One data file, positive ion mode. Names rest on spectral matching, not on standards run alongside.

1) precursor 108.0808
{51.0276 0.159, 53.0414 0.182, 65.0395 0.479 = C5H5+ (C2H5N lost), 66.0487 0.316, 67.0404 0.045, 67.0454 0.159, 67.0563 0.068, 77.0382 0.122, 78.0386 0.074, 79.0533 0.148 = C6H7+ (CH3N lost), 80.0499 0.323 = C5H6N+ (C2H4 lost), 92.0480 0.213, 93.0564 1.000 = C6H7N+•, 106.0669 0.214, 108.0780 0.547}
Call: 2,6-Dimethylpyridine, C7H9N, [M+H]+, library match (level 2). SMILES Cc1cccc(C)n1 Ambiguous: 3,5-Dimethylpyridine (Cc1cncc(C)c1) fits too. RT = 36.2 min

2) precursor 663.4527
{327.0746 0.169, 383.1381 0.238 = C22H24O4P+, 439.2012 0.353 = C26H32O4P+, 495.2682 1.000 = C30H40O4P+ (C12H24 lost), 551.3284 0.714 = C34H48O4P+ (C8H16 lost), 607.3856 0.591, 663.4521 0.767 = precursor}
Call: Putatively Tris(2,4-di-tert-butylphenyl)phosphate (C42H63O4P, [M+H]+): CC(C)(C)c1ccc(OP(=O)(Oc2ccc(C(C)(C)C)cc2C(C)(C)C)Oc2ccc(C(C)(C)C)cc2C(C)(C)C)c(C(C)(C)C)c1. (Organic acids and derivatives / Organic phosphoric acids and derivatives). RT = 37.0 min

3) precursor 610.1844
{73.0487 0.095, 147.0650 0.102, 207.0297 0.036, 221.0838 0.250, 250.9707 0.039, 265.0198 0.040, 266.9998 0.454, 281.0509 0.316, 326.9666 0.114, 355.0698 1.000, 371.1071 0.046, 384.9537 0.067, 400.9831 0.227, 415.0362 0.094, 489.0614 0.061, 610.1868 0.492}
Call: No annotation. RT = 36.1 min

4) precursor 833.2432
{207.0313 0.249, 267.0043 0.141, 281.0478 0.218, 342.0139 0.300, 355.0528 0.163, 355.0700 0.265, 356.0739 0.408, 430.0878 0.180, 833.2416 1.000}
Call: Unassigned. RT = 35.2 min

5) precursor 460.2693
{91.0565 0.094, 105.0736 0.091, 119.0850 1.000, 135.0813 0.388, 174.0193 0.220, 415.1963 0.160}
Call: No annotation. RT = 36.1 min

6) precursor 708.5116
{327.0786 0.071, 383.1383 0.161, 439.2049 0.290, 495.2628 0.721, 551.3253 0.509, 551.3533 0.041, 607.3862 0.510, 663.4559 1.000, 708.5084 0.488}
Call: No confident match or formula. RT = 37.0 min

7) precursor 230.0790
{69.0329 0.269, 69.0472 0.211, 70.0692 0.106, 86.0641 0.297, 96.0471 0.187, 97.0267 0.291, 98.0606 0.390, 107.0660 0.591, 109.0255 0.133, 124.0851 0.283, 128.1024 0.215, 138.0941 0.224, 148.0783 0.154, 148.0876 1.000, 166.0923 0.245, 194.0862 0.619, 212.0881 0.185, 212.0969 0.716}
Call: No confident match or formula. RT = 37.3 min

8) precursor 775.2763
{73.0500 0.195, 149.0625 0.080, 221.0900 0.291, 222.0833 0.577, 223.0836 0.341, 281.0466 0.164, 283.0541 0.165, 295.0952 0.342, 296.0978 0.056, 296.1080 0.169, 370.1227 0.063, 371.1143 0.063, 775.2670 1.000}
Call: Not annotated. RT = 35.5 min

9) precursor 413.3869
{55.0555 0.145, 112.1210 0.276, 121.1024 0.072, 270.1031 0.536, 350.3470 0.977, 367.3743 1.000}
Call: Unknown. RT = 35.6 min

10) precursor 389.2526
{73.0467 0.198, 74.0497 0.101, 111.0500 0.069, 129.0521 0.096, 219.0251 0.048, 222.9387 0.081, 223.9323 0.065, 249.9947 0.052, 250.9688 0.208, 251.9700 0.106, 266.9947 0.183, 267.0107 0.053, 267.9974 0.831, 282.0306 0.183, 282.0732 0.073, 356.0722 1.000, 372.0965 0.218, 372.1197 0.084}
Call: Unknown. RT = 37.5 min

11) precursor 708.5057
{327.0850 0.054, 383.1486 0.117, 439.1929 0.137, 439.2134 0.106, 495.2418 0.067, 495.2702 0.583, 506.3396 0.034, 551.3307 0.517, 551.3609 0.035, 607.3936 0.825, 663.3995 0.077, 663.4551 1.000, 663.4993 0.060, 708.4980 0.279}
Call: Not annotated. RT = 36.8 min

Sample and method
Source given for the study: vinegar
Acquired on: Agilent 5977B,  TripleTOF5600
Sample metadata: material: commercial vinegar
Title: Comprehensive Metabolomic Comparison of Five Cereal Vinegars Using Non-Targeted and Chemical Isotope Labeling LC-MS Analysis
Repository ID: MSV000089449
